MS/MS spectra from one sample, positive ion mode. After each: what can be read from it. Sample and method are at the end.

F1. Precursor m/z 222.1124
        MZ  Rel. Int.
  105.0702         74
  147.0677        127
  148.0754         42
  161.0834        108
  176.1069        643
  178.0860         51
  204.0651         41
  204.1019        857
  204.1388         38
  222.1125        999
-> Likely formula C12H15NO3 ([M+H]+, ion C12H16NO3+). (p = 0.92). It comes off at 2.5 min.
Assigned peaks: 105.0702 = C8H9+; 147.0677 = C9H9NO+•; 148.0754 = C9H10NO+ (loss of C3H6O2); 161.0834 = C10H11NO+•; 176.1069 = C11H14NO+ (loss of CH2O2); 178.0860 = C10H12NO2+ (loss of C2H4O); 204.1019 = C12H14NO2+ (loss of H2O); 222.1125 = C12H16NO3+ precursor

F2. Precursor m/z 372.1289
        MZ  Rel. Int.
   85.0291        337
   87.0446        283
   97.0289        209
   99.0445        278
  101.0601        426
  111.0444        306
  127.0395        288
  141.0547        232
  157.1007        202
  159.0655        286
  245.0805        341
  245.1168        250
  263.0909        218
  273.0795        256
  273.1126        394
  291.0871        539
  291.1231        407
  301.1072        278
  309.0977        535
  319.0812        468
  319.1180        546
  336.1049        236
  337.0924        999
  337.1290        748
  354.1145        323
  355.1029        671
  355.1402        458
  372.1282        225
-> Ion formula C16H22NO9+; adduct and structure open. (p = 1.00). It comes off at 2.5 min.
Assigned peaks: 85.0291 = C4H5O2+; 87.0446 = C4H7O2+; 97.0289 = C5H5O2+; 99.0445 = C5H7O2+; 101.0601 = C5H9O2+; 111.0444 = C6H7O2+; 127.0395 = C6H7O3+; 141.0547 = C7H9O3+; 157.1007 = C12H13+; 159.0655 = C7H11O4+; 291.0871 = C15H15O6+ (loss of CH7NO3); 309.0977 = C15H17O7+ (loss of CH5NO2); 319.0812 = C16H15O7+ (loss of 2 H2O + NH3); 337.0924 = C16H17O8+ (loss of H2O + NH3); 355.1029 = C16H19O9+ (loss of NH3); 372.1282 = C16H22NO9+ precursor

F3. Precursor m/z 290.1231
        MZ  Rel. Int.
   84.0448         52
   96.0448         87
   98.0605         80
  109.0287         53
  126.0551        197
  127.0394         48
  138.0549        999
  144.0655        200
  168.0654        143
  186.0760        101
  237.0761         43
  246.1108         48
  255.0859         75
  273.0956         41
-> Ion formula C12H20NO7+; adduct and structure open. Likely class: Organooxygen compounds. (p = 1.00). It comes off at 2.6 min.
Assigned peaks: 84.0448 = C4H6NO+; 96.0448 = C5H6NO+; 98.0605 = C5H8NO+; 109.0287 = C6H5O2+; 126.0551 = C6H8NO2+; 127.0394 = C6H7O3+; 138.0549 = C7H8NO2+; 144.0655 = C6H10NO3+; 168.0654 = C8H10NO3+; 186.0760 = C8H12NO4+; 237.0761 = C12H13O5+ (loss of 2 H2O + NH3)

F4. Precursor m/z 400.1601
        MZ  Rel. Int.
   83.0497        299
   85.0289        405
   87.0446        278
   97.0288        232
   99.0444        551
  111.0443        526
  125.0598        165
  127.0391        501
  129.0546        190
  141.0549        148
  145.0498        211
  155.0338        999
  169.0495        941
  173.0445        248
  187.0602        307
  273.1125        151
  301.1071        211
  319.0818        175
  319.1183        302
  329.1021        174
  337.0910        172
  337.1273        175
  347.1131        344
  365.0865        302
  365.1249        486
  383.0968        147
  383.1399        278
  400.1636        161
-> Likely formula C18H22O9 ([M+NH4]+, ion C18H26NO9+). (p = 0.99). It comes off at 2.6 min.
Assigned peaks: 83.0497 = C5H7O+; 85.0289 = C4H5O2+; 87.0446 = C4H7O2+; 97.0288 = C5H5O2+; 99.0444 = C5H7O2+; 111.0443 = C6H7O2+; 125.0598 = C7H9O2+; 127.0391 = C6H7O3+; 129.0546 = C6H9O3+; 141.0549 = C7H9O3+; 145.0498 = C6H9O4+; 155.0338 = C7H7O4+; 169.0495 = C8H9O4+; 173.0445 = C7H9O5+; 187.0602 = C8H11O5+; 273.1125 = C16H17O4+; 301.1071 = C17H17O5+ (loss of CH9NO4); 319.0818 = C16H15O7+ (loss of C2H11NO2); 319.1183 = C17H19O6+ (loss of CH7NO3); 329.1021 = C18H17O6+ (loss of H9NO3); 347.1131 = C18H19O7+ (loss of 2 H2O + NH3); 365.1249 = C18H21O8+ (loss of H2O + NH3); 400.1636 = C18H26NO9+ precursor

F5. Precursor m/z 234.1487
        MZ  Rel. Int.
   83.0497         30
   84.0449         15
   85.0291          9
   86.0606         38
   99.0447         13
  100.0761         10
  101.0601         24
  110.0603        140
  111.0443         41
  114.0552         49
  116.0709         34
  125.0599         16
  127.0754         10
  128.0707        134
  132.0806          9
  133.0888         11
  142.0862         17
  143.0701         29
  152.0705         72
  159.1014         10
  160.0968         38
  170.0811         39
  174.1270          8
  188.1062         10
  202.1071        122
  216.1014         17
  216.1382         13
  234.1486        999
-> Ion formula C14H20NO2+; adduct and structure open. (p = 0.99). It comes off at 2.6 min.
Assigned peaks: 83.0497 = C5H7O+; 84.0449 = C4H6NO+; 85.0291 = C4H5O2+; 86.0606 = C4H8NO+; 99.0447 = C5H7O2+; 100.0761 = C5H10NO+; 101.0601 = C5H9O2+; 110.0603 = C6H8NO+; 111.0443 = C6H7O2+; 114.0552 = C5H8NO2+; 116.0709 = C5H10NO2+; 125.0599 = C7H9O2+; 127.0754 = C7H11O2+; 128.0707 = C6H10NO2+; 132.0806 = C9H10N+; 142.0862 = C7H12NO2+ (loss of C7H8); 152.0705 = C8H10NO2+ (loss of C6H10); 216.1382 = C14H18NO+ (loss of H2O); 234.1486 = C14H20NO2+ precursor

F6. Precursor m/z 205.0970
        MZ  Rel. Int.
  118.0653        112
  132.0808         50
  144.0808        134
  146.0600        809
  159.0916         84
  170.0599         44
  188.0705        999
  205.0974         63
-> C11H12N2O2, seen as [M+H]+. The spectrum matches Tryptophan, NC(Cc1c[nH]c2ccccc12)C(=O)O (MSI level 2). Alternative with the same formula: O=C(O)CNCc1c[nH]c2ccccc12. It comes off at 2.6 min.
Assigned peaks: 118.0653 = C8H8N+ (loss of C3H5NO2); 132.0808 = C9H10N+ (loss of C2H3NO2); 144.0808 = C10H10N+ (loss of CH3NO2); 146.0600 = C9H8NO+ (loss of C2H5NO); 159.0916 = C10H11N2+ (loss of CH2O2); 170.0599 = C11H8NO+ (loss of H2O + NH3); 188.0705 = C11H10NO2+ (loss of NH3); 205.0974 = C11H13N2O2+ precursor

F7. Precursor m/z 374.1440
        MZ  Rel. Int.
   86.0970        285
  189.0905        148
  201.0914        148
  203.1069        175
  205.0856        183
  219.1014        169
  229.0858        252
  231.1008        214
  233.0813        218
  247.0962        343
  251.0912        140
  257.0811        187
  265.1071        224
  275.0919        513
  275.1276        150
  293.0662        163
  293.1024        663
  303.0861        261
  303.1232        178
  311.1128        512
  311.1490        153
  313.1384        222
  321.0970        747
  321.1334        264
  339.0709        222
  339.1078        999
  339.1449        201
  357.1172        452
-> Ion formula C16H24NO9+; adduct and structure open. (p = 1.00). It comes off at 2.6 min.
Assigned peaks: 201.0914 = C13H13O2+; 203.1069 = C13H15O2+; 205.0856 = C12H13O3+; 219.1014 = C13H15O3+; 229.0858 = C14H13O3+; 233.0813 = C13H13O4+; 247.0962 = C14H15O4+; 251.0912 = C13H15O5+; 257.0811 = C15H13O4+; 265.1071 = C14H17O5+; 275.0919 = C15H15O5+ (loss of CH9NO4); 293.0662 = C14H13O7+ (loss of C2H11NO2); 293.1024 = C15H17O6+ (loss of CH7NO3); 311.1128 = C15H19O7+ (loss of CH5NO2); 321.0970 = C16H17O7+ (loss of 2 H2O + NH3); 339.1078 = C16H19O8+ (loss of H2O + NH3)

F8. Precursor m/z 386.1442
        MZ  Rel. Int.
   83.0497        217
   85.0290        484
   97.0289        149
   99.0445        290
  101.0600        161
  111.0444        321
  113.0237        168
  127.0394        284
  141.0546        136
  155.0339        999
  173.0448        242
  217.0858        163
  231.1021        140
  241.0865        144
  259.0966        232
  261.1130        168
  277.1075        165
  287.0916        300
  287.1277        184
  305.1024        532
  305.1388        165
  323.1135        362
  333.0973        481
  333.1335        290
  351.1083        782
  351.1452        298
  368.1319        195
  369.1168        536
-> Likely formula C17H20O9 ([M+NH4]+, ion C17H24NO9+). (p = 0.98). It comes off at 2.8 min.
Assigned peaks: 83.0497 = C5H7O+; 85.0290 = C4H5O2+; 97.0289 = C5H5O2+; 99.0445 = C5H7O2+; 101.0600 = C5H9O2+; 111.0444 = C6H7O2+; 113.0237 = C5H5O3+; 127.0394 = C6H7O3+; 141.0546 = C7H9O3+; 155.0339 = C7H7O4+; 173.0448 = C7H9O5+; 217.0858 = C13H13O3+; 231.1021 = C14H15O3+; 241.0865 = C15H13O3+; 259.0966 = C15H15O4+; 261.1130 = C15H17O4+; 277.1075 = C15H17O5+; 287.0916 = C16H15O5+ (loss of CH9NO4); 305.1024 = C16H17O6+ (loss of CH7NO3); 323.1135 = C16H19O7+ (loss of CH5NO2); 333.0973 = C17H17O7+ (loss of 2 H2O + NH3); 351.1083 = C17H19O8+ (loss of H2O + NH3)

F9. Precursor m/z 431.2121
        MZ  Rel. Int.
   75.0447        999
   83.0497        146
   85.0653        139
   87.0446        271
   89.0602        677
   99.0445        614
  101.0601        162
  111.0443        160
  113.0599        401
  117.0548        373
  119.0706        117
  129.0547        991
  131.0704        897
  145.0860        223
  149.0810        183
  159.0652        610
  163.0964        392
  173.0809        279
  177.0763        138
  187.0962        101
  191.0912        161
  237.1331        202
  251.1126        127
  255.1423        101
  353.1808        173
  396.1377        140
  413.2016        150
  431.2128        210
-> Likely formula C17H34O12 ([M+H]+, ion C17H35O12+). (p = 0.95). It comes off at 2.8 min.
Assigned peaks: 75.0447 = C3H7O2+; 83.0497 = C5H7O+; 85.0653 = C5H9O+; 87.0446 = C4H7O2+; 89.0602 = C4H9O2+; 99.0445 = C5H7O2+; 101.0601 = C5H9O2+; 111.0443 = C6H7O2+; 113.0599 = C6H9O2+; 117.0548 = C5H9O3+; 119.0706 = C5H11O3+; 129.0547 = C6H9O3+; 131.0704 = C6H11O3+; 145.0860 = C7H13O3+; 149.0810 = C6H13O4+; 159.0652 = C7H11O4+; 163.0964 = C7H15O4+; 173.0809 = C8H13O4+; 177.0763 = C7H13O5+; 187.0962 = C9H15O4+; 191.0912 = C8H15O5+; 237.1331 = C10H21O6+; 251.1126 = C10H19O7+; 353.1808 = C15H29O9+ (loss of C2H6O3); 431.2128 = C17H35O12+ precursor

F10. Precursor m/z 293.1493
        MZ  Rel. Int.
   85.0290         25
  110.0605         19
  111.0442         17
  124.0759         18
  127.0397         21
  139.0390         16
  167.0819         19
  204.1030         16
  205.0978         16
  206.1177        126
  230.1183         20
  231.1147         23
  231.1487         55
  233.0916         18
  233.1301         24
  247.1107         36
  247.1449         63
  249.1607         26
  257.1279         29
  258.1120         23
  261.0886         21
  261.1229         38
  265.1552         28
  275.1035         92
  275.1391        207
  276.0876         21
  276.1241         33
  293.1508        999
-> Ion formula C15H21N2O4+; adduct and structure open. (p = 0.99). It comes off at 2.8 min.
Assigned peaks: 85.0290 = C4H5O2+; 110.0605 = C6H8NO+; 111.0442 = C6H7O2+; 124.0759 = C7H10NO+; 127.0397 = C6H7O3+; 139.0390 = C7H7O3+; 167.0819 = C8H11N2O2+; 204.1030 = C12H14NO2+ (loss of C3H7NO2); 205.0978 = C11H13N2O2+ (loss of C4H8O2); 206.1177 = C12H16NO2+ (loss of C3H5NO2); 230.1183 = C14H16NO2+ (loss of CH5NO2); 233.1301 = C13H17N2O2+ (loss of C2H4O2); 247.1449 = C14H19N2O2+ (loss of CH2O2); 249.1607 = C14H21N2O2+ (loss of CO2); 265.1552 = C14H21N2O3+ (loss of CO); 275.1391 = C15H19N2O3+ (loss of H2O); 276.1241 = C15H18NO4+ (loss of NH3); 293.1508 = C15H21N2O4+ precursor
Chance of each structure for C15H20N2O4 [M+H]+: 6% Epiderstatin, CC1CC(C)C(O)=NC1=CC(=O)CC1CC(=O)N=C(O)C1; 5% Bripiodionen, CC(C)C1OC(=C2C(=O)C(CC(N)=O)N=C2O)C=CC1C; 89% not listed

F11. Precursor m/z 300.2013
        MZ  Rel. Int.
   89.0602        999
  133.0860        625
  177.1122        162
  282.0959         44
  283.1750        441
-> C12H26O7, seen as [M+NH4]+; assigned to Hexaethylene glycol, OCCOCCOCCOCCOCCOCCO. (p = 0.95). It comes off at 2.8 min.
Assigned peaks: 89.0602 = C4H9O2+; 133.0860 = C6H13O3+; 283.1750 = C12H27O7+ (loss of NH3)
Chance of each structure for C12H26O7 [M+NH4]+: 95% Hexaethylene glycol, OCCOCCOCCOCCOCCOCCO; 5% not listed

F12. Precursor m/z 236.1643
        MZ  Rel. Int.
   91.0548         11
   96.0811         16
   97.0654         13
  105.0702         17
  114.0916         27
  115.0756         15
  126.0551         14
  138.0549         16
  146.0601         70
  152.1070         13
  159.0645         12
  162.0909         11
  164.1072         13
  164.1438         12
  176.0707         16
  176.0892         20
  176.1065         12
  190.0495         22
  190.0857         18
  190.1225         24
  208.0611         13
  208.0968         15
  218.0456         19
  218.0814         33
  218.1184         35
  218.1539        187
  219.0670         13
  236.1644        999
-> Ion formula C14H22NO2+; adduct and structure open. (p = 0.99). It comes off at 2.8 min.
Assigned peaks: 91.0548 = C7H7+; 96.0811 = C6H10N+; 97.0654 = C6H9O+; 105.0702 = C8H9+; 114.0916 = C6H12NO+; 115.0756 = C6H11O2+; 126.0551 = C6H8NO2+; 138.0549 = C7H8NO2+ (loss of C7H14); 152.1070 = C9H14NO+ (loss of C5H8O); 162.0909 = C10H12NO+ (loss of C4H10O); 164.1072 = C10H14NO+ (loss of C4H8O); 164.1438 = C11H18N+ (loss of C3H4O2); 190.1225 = C12H16NO+ (loss of C2H6O); 218.1539 = C14H20NO+ (loss of H2O); 236.1644 = C14H22NO2+ precursor

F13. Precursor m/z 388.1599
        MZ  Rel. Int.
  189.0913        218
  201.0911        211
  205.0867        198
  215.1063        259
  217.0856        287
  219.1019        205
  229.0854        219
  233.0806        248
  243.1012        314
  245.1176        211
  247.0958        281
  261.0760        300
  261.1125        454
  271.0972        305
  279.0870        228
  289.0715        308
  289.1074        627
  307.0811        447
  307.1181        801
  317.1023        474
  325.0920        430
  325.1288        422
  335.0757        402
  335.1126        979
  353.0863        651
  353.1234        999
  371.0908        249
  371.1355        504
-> Likely formula C17H22O9 ([M+NH4]+, ion C17H26NO9+). (p = 0.99). It comes off at 2.9 min.
Assigned peaks: 189.0913 = C12H13O2+; 201.0911 = C13H13O2+; 205.0867 = C12H13O3+; 219.1019 = C13H15O3+; 245.1176 = C15H17O3+; 261.0760 = C14H13O5+; 261.1125 = C15H17O4+; 271.0972 = C16H15O4+; 279.0870 = C14H15O6+; 289.0715 = C15H13O6+ (loss of C2H13NO3); 289.1074 = C16H17O5+ (loss of CH9NO4); 307.0811 = C15H15O7+ (loss of C2H11NO2); 307.1181 = C16H19O6+ (loss of CH7NO3); 317.1023 = C17H17O6+ (loss of H9NO3); 325.0920 = C15H17O8+ (loss of C2H9NO); 325.1288 = C16H21O7+ (loss of CH5NO2); 335.1126 = C17H19O7+ (loss of 2 H2O + NH3); 353.1234 = C17H21O8+ (loss of H2O + NH3); 371.1355 = C17H23O9+ (loss of NH3)

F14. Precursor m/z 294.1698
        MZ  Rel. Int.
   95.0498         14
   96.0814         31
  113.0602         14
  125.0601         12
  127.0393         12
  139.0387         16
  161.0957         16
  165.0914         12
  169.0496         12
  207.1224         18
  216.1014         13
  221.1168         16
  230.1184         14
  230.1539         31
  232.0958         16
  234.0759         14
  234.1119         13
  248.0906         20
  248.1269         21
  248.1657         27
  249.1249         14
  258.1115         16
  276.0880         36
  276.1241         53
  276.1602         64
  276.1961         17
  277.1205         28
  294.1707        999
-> Ion formula C16H24NO4+; adduct and structure open. (p = 0.95). It comes off at 2.9 min.
Assigned peaks: 95.0498 = C6H7O+; 96.0814 = C6H10N+; 113.0602 = C6H9O2+; 125.0601 = C7H9O2+; 127.0393 = C6H7O3+; 139.0387 = C7H7O3+; 161.0957 = C11H13O+; 165.0914 = C10H13O2+; 169.0496 = C8H9O4+; 230.1184 = C14H16NO2+ (loss of C2H8O2); 230.1539 = C15H20NO+ (loss of CH2O2 + H2O); 248.1657 = C15H22NO2+ (loss of CH2O2); 276.1602 = C16H22NO3+ (loss of H2O); 294.1707 = C16H24NO4+ precursor

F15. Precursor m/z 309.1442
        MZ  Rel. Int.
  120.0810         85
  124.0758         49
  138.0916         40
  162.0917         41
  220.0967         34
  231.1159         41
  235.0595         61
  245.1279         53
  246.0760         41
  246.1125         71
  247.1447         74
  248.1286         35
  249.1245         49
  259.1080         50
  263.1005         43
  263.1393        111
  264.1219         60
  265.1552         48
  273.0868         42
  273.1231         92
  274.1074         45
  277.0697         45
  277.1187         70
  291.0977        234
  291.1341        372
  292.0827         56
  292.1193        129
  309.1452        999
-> Ion formula C15H21N2O5+; adduct and structure open. (p = 0.99). It comes off at 2.9 min.
Assigned peaks: 120.0810 = C8H10N+; 124.0758 = C7H10NO+; 138.0916 = C8H12NO+; 162.0917 = C10H12NO+; 220.0967 = C12H14NO3+ (loss of C3H7NO2); 246.0760 = C13H12NO4+ (loss of C2H9NO); 246.1125 = C14H16NO3+ (loss of CH5NO2); 247.1447 = C14H19N2O2+ (loss of CH2O3); 248.1286 = C14H18NO3+ (loss of CH3NO2); 249.1245 = C13H17N2O3+ (loss of C2H4O2); 259.1080 = C14H15N2O3+ (loss of CH6O2); 263.1393 = C14H19N2O3+ (loss of CH2O2); 265.1552 = C14H21N2O3+ (loss of CO2); 274.1074 = C15H16NO4+ (loss of H2O + NH3); 277.1187 = C14H17N2O4+ (loss of CH4O); 291.1341 = C15H19N2O4+ (loss of H2O); 292.1193 = C15H18NO5+ (loss of NH3); 309.1452 = C15H21N2O5+ precursor

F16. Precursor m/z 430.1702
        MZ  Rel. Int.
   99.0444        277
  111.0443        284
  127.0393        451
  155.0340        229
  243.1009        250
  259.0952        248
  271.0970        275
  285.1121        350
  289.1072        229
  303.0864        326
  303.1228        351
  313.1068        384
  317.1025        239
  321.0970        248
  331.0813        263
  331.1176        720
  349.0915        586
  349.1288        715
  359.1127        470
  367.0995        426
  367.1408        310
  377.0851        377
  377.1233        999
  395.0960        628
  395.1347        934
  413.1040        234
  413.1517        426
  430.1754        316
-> Likely formula C19H24O10 ([M+NH4]+, ion C19H28NO10+). (p = 0.97). It comes off at 3.0 min.
Assigned peaks: 99.0444 = C5H7O2+; 111.0443 = C6H7O2+; 127.0393 = C6H7O3+; 155.0340 = C7H7O4+; 271.0970 = C16H15O4+; 285.1121 = C17H17O4+; 289.1072 = C16H17O5+; 303.0864 = C16H15O6+; 303.1228 = C17H19O5+; 317.1025 = C17H17O6+; 321.0970 = C16H17O7+; 331.0813 = C17H15O7+ (loss of C2H13NO3); 331.1176 = C18H19O6+ (loss of CH9NO4); 349.1288 = C18H21O7+ (loss of CH7NO3); 359.1127 = C19H19O7+ (loss of H9NO3); 367.1408 = C18H23O8+ (loss of CH5NO2); 377.1233 = C19H21O8+ (loss of 2 H2O + NH3); 395.1347 = C19H23O9+ (loss of H2O + NH3); 430.1754 = C19H28NO10+ precursor

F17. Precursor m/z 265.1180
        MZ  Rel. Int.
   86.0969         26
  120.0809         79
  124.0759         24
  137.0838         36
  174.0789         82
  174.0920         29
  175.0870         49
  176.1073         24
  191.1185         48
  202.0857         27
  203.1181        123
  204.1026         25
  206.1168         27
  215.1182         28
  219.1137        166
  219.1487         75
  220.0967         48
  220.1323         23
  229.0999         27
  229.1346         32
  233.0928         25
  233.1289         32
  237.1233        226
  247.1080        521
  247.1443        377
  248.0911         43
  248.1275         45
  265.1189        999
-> Ion formula C13H17N2O4+; adduct and structure open. (p = 0.99). It comes off at 3.0 min.
Assigned peaks: 86.0969 = C5H12N+; 120.0809 = C8H10N+; 124.0759 = C7H10NO+; 174.0789 = C10H10N2O+•; 174.0920 = C11H12NO+ (loss of C2H5NO3); 175.0870 = C10H11N2O+ (loss of C3H6O3); 176.1073 = C11H14NO+ (loss of C2H3NO3); 191.1185 = C11H15N2O+ (loss of C2H2O3); 203.1181 = C12H15N2O+ (loss of CH2O3); 204.1026 = C12H14NO2+ (loss of CH3NO2); 219.1137 = C12H15N2O2+ (loss of CH2O2); 220.0967 = C12H14NO3+ (loss of CH3NO); 233.0928 = C12H13N2O3+ (loss of CH4O); 237.1233 = C12H17N2O3+ (loss of CO); 247.1080 = C13H15N2O3+ (loss of H2O); 265.1189 = C13H17N2O4+ precursor

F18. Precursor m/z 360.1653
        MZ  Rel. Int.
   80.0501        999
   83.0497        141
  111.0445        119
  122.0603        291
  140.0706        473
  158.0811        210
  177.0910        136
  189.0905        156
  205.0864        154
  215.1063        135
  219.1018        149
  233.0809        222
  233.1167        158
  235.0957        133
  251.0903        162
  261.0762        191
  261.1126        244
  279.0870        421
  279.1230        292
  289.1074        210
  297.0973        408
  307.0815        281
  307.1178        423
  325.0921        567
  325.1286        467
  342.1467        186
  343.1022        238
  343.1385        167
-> Ion formula C16H26NO8+; adduct and structure open. (p = 0.97). It comes off at 3.0 min.
Assigned peaks: 83.0497 = C5H7O+; 111.0445 = C6H7O2+; 158.0811 = C7H12NO3+; 177.0910 = C11H13O2+; 215.1063 = C14H15O2+; 219.1018 = C13H15O3+; 233.0809 = C13H13O4+; 261.0762 = C14H13O5+ (loss of C2H13NO3); 261.1126 = C15H17O4+ (loss of CH9NO4); 279.0870 = C14H15O6+ (loss of C2H11NO2); 279.1230 = C15H19O5+ (loss of CH7NO3); 289.1074 = C16H17O5+ (loss of H9NO3); 297.0973 = C14H17O7+ (loss of C2H9NO); 307.1178 = C16H19O6+ (loss of 2 H2O + NH3); 325.1286 = C16H21O7+ (loss of H2O + NH3)

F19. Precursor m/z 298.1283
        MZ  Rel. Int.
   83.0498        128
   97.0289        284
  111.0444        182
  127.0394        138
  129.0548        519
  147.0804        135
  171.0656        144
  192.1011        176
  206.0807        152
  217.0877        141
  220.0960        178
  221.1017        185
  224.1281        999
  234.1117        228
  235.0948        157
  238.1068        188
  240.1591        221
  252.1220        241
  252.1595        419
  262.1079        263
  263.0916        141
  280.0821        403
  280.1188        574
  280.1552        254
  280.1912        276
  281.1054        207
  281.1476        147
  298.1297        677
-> Ion formula C14H20NO6+; adduct and structure open. (p = 0.97). It comes off at 3.0 min.
Assigned peaks: 83.0498 = C5H7O+; 97.0289 = C5H5O2+; 111.0444 = C6H7O2+; 127.0394 = C6H7O3+; 129.0548 = C6H9O3+; 147.0804 = C10H11O+; 171.0656 = C8H11O4+; 221.1017 = C9H17O6+ (loss of C5H3N); 224.1281 = C12H18NO3+ (loss of C2H2O3); 262.1079 = C14H16NO4+ (loss of 2 H2O); 263.0916 = C14H15O5+ (loss of H2O + NH3); 280.1188 = C14H18NO5+ (loss of H2O); 298.1297 = C14H20NO6+ precursor

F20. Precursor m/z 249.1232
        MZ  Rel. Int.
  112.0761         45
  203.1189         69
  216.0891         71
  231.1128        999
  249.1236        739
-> Likely formula C13H16N2O3 ([M+H]+, ion C13H17N2O3+). (p = 0.71). It comes off at 3.0 min.
Assigned peaks: 112.0761 = C6H10NO+; 203.1189 = C12H15N2O+ (loss of CH2O2); 231.1128 = C13H15N2O2+ (loss of H2O); 249.1236 = C13H17N2O3+ precursor
Chance of each structure for C13H16N2O3 [M+H]+: 7% CC1=C(N2CC2)C(=O)C(CCO)=C(N2CC2)C1=O; 7% Cc1c(CO)c2c(n1C)C(=O)C=C(N(C)C)C2=O; 86% not listed

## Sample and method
Source given for the study: environmental samples
Mass spectrometer: Q Exactive
Sample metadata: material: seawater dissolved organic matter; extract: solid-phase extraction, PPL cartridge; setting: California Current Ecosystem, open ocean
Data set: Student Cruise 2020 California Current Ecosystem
